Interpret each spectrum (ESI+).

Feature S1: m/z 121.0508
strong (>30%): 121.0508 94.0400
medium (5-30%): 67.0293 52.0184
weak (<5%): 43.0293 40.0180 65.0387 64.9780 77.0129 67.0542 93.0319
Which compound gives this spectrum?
Putatively Purine (C5H4N4, [M+H]+): c1ncc2nc[nH]c2n1.
Peak assignments: 40.0180 C2H2N+; 52.0184 C3H2N+; 67.0293 C3H3N2+; 77.0129 C4HN2+; 94.0400 C4H4N3+; 121.0508 C5H5N4+ precursor

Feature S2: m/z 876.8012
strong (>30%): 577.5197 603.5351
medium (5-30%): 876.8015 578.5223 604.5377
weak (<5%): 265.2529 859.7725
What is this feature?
Level 3: TG 52:2 | C55H102O6 | [M+NH4]+.
Peak assignments: 577.5197 C37H69O4+; 603.5351 C39H71O4+; 876.8015 C55H106NO6+ precursor

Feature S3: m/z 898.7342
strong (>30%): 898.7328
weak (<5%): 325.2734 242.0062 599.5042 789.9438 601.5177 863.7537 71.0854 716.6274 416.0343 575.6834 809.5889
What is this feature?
No confident match or formula.

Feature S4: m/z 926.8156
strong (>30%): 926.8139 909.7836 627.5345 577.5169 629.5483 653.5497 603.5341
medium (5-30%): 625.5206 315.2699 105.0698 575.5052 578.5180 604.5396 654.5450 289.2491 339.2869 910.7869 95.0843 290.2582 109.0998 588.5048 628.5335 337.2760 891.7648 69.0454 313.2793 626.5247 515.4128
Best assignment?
triacylglycerol; TG 56:5; C59H104O6; [M+NH4]+.
Peak assignments: 105.0698 C8H9+; 337.2760 C24H35N+•; 577.5169 C37H69O4+; 603.5341 C39H71O4+; 627.5345 C41H71O4+; 629.5483 C41H73O4+; 653.5497 C43H73O4+; 654.5450 C42H72NO4+; 926.8139 C59H108NO6+ precursor

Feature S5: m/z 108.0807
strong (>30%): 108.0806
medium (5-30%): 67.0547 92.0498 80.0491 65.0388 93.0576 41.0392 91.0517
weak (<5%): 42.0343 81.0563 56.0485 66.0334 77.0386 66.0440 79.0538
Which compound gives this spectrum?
Tentative: 2,6-Dimethylpyridine (C7H9N, [M+H]+), c1(C)cccc(C)n1, or a close isomer. (Organoheterocyclic compounds > Pyridines and derivatives).
Peak assignments: 41.0392 C3H5+; 42.0343 C2H4N+; 65.0388 C5H5+; 67.0547 C5H7+; 79.0538 C6H7+; 80.0491 C5H6N+; 92.0498 C6H6N+; 93.0576 C6H7N+•; 108.0806 C7H10N+ precursor

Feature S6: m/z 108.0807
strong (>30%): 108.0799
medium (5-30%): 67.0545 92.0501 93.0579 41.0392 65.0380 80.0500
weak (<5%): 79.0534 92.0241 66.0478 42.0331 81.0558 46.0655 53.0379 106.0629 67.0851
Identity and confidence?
2,6-Dimethylpyridine, C7H9N, [M+H]+, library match (level 2). SMILES Cc1cccc(C)n1.
Peak assignments: 41.0392 C3H5+; 42.0331 C2H4N+; 65.0380 C5H5+; 67.0545 C5H7+; 79.0534 C6H7+; 80.0500 C5H6N+; 92.0501 C6H6N+; 93.0579 C6H7N+•; 108.0799 C7H10N+ precursor

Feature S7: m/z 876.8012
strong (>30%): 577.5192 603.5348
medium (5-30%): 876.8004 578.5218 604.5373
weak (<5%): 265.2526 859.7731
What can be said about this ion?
[M+NH4]+ of TG 52:2, C55H102O6 (rule-based lipid annotation).
Peak assignments: 577.5192 C37H69O4+; 603.5348 C39H71O4+; 876.8004 C55H106NO6+ precursor

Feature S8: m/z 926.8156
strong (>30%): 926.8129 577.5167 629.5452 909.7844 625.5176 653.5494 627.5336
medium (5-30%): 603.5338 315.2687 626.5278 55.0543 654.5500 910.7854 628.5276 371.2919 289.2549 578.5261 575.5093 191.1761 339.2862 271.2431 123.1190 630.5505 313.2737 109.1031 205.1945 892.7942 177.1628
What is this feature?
Lipid: TG 56:5 (C59H104O6, [M+NH4]+).
Peak assignments: 55.0543 C4H7+; 177.1628 C13H21+; 205.1945 C15H25+; 313.2737 C19H37O3+; 315.2687 C22H35O+; 577.5167 C37H69O4+; 603.5338 C39H71O4+; 625.5176 C41H69O4+; 626.5278 C41H70O4+•; 627.5336 C41H71O4+; 628.5276 C40H70NO4+; 653.5494 C43H73O4+; 926.8129 C59H108NO6+ precursor

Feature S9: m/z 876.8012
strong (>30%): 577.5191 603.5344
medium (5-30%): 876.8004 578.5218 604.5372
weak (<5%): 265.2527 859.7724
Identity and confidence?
triacylglycerol; TG 52:2; C55H102O6; [M+NH4]+.
Peak assignments: 577.5191 C37H69O4+; 603.5344 C39H71O4+; 876.8004 C55H106NO6+ precursor

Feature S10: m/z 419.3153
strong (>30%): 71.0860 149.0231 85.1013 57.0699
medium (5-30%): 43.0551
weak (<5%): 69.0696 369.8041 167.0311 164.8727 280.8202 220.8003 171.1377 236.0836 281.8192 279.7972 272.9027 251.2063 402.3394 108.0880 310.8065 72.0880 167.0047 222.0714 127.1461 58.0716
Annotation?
Bis(3,5,5-trimethylhexyl) phthalate, C26H42O4, [M+H]+, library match (level 2). SMILES CC(CCOC(=O)c1ccccc1C(=O)OCCC(C)CC(C)(C)C)CC(C)(C)C Alternative with the same formula: Maxacalcitol (C=C1C(=CC=C2CCCC3(C)C2CCC3C(C)OCCC(C)(C)O)CC(O)CC1O).
Peak assignments: 43.0551 C3H7+; 57.0699 C4H9+; 71.0860 C5H11+; 85.1013 C6H13+; 149.0231 C8H5O3+

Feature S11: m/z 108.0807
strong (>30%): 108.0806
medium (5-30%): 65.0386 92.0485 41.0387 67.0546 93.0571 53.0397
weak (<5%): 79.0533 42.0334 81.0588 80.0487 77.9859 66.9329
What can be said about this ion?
[M+H]+ of 2,6-Dimethylpyridine (C7H9N); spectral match. Cc1cccc(C)n1.
Peak assignments: 41.0387 C3H5+; 42.0334 C2H4N+; 65.0386 C5H5+; 67.0546 C5H7+; 79.0533 C6H7+; 80.0487 C5H6N+; 92.0485 C6H6N+; 93.0571 C6H7N+•; 108.0806 C7H10N+ precursor

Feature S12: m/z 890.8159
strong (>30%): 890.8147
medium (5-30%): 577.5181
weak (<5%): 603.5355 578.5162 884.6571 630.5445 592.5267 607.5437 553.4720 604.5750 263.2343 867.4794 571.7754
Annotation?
C56H108NO6+; most likely C56H104O6 as [M+NH4]+. No structure assigned. Class: Glycerolipids. (p = 1.00).
Peak assignments: 577.5181 C37H69O4+; 603.5355 C39H71O4+; 890.8147 C56H108NO6+ precursor

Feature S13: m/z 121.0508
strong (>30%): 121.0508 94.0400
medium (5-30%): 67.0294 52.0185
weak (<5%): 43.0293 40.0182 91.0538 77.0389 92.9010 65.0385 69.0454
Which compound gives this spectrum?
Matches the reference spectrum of Purine. Formula C5H4N4, ion [M+H]+, structure c1ncc2nc[nH]c2n1. Belongs to Imidazopyrimidines.
Peak assignments: 40.0182 C2H2N+; 52.0185 C3H2N+; 67.0294 C3H3N2+; 94.0400 C4H4N3+; 121.0508 C5H5N4+ precursor

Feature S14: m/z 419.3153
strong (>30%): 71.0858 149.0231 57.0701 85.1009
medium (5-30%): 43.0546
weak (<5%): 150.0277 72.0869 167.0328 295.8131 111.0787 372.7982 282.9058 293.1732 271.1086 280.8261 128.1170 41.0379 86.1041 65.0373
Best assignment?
C26H42O4, seen as [M+H]+. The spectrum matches Bis(3,5,5-trimethylhexyl) phthalate, CC(CCOC(=O)c1ccccc1C(=O)OCCC(C)CC(C)(C)C)CC(C)(C)C (MSI level 2). Ambiguous: Diisononyl phthalate (CC(C)CCCCCCOC(=O)c1ccccc1C(=O)OCCCCCCC(C)C) fits too.
Peak assignments: 43.0546 C3H7+; 57.0701 C4H9+; 71.0858 C5H11+; 85.1009 C6H13+; 149.0231 C8H5O3+; 167.0328 C8H7O4+

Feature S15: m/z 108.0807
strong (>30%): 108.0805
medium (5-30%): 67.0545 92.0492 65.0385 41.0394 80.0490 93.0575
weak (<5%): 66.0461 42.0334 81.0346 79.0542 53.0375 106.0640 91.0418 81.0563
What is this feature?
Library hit: 2,6-Dimethylpyridine; C7H9N; [M+H]+; Cc1cccc(C)n1. Class: Pyridines and derivatives.
Peak assignments: 41.0394 C3H5+; 42.0334 C2H4N+; 65.0385 C5H5+; 67.0545 C5H7+; 79.0542 C6H7+; 80.0490 C5H6N+; 92.0492 C6H6N+; 93.0575 C6H7N+•; 108.0805 C7H10N+ precursor

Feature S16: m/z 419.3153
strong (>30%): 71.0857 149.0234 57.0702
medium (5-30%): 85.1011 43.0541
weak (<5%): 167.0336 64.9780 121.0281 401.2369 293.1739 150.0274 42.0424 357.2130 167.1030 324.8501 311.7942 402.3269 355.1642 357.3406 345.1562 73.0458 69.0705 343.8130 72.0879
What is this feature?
[M+H]+, C26H42O4, CC(CCOC(=O)c1ccccc1C(=O)OCCC(C)CC(C)(C)C)CC(C)(C)C, Bis(3,5,5-trimethylhexyl) phthalate [level 2] The isomer Diisononyl phthalate (CC(C)CCCCCCOC(=O)c1ccccc1C(=O)OCCCCCCC(C)C) fits about as well.
Peak assignments: 43.0541 C3H7+; 57.0702 C4H9+; 71.0857 C5H11+; 85.1011 C6H13+; 149.0234 C8H5O3+; 167.0336 C8H7O4+

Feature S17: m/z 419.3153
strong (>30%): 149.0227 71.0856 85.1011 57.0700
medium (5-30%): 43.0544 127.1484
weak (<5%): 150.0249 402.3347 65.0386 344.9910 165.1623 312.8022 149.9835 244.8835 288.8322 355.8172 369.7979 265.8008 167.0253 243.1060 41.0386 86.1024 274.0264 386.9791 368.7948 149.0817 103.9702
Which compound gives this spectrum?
[M+H]+ of Bis(3,5,5-trimethylhexyl) phthalate (C26H42O4); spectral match. CC(CCOC(=O)c1ccccc1C(=O)OCCC(C)CC(C)(C)C)CC(C)(C)C The isomer Maxacalcitol (C=C1C(=CC=C2CCCC3(C)C2CCC3C(C)OCCC(C)(C)O)CC(O)CC1O) fits about as well.
Peak assignments: 43.0544 C3H7+; 57.0700 C4H9+; 71.0856 C5H11+; 85.1011 C6H13+; 127.1484 C9H19+; 149.0227 C8H5O3+

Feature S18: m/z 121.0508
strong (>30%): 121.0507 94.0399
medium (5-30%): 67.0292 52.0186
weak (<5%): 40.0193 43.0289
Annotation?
Neutral formula C5H4N4 ([M+H]+); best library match Purine, SMILES c1ncc2nc[nH]c2n1.
Peak assignments: 52.0186 C3H2N+; 67.0292 C3H3N2+; 94.0399 C4H4N3+; 121.0507 C5H5N4+ precursor

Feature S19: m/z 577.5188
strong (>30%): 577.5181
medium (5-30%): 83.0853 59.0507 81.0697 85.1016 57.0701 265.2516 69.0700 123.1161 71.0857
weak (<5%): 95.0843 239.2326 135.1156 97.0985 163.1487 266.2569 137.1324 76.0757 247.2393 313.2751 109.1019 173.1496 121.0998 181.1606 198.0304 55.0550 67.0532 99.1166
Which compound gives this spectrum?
The ion is C37H69O4+. (p = 0.99).
Peak assignments: 55.0550 C4H7+; 57.0701 C4H9+; 67.0532 C5H7+; 69.0700 C5H9+; 71.0857 C5H11+; 81.0697 C6H9+; 83.0853 C6H11+; 85.1016 C6H13+; 99.1166 C7H15+; 109.1019 C8H13+; 123.1161 C9H15+; 137.1324 C10H17+; 163.1487 C12H19+; 265.2516 C18H33O+; 577.5181 C37H69O4+ precursor

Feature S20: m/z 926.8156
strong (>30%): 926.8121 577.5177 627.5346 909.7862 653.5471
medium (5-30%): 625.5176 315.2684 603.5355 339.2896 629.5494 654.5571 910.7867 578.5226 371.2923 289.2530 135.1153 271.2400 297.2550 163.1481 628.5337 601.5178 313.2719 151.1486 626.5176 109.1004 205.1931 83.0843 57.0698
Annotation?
triacylglycerol; TG 56:5; C59H104O6; [M+NH4]+. Sum composition; the individual chains are not resolved.
Peak assignments: 57.0698 C4H9+; 109.1004 C8H13+; 151.1486 C11H19+; 163.1481 C12H19+; 289.2530 C20H33O+; 315.2684 C22H35O+; 339.2896 C21H39O3+; 577.5177 C37H69O4+; 601.5178 C39H69O4+; 603.5355 C39H71O4+; 625.5176 C41H69O4+; 627.5346 C41H71O4+; 629.5494 C41H73O4+; 653.5471 C43H73O4+; 654.5571 C43H74O4+•; 909.7862 C59H105O6+; 926.8121 C59H108NO6+ precursor

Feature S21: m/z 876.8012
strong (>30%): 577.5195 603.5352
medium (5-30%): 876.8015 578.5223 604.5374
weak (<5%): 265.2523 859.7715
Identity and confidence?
Lipid: TG 52:2 (C55H102O6, [M+NH4]+).
Peak assignments: 577.5195 C37H69O4+; 603.5352 C39H71O4+; 876.8015 C55H106NO6+ precursor

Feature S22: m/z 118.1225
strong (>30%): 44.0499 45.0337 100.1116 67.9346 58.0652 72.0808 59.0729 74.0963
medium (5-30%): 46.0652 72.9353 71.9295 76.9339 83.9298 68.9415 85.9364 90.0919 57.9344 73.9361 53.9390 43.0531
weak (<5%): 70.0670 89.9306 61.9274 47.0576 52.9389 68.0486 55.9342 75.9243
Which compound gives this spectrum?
[M+H]+ of C6H15NO. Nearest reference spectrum N,N-Diethylethanolamine, CCN(CC)CCO; the fit is partial, so an isomer is as likely.
Peak assignments: 44.0499 C2H6N+; 45.0337 C2H5O+; 46.0652 C2H8N+; 58.0652 C3H8N+; 72.0808 C4H10N+; 74.0963 C4H12N+; 100.1116 C6H14N+

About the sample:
Source: Homo sapiens
Instrument: 6545 Q-TOF LC/MS
Sample metadata: dose: 20 uL injection
Study: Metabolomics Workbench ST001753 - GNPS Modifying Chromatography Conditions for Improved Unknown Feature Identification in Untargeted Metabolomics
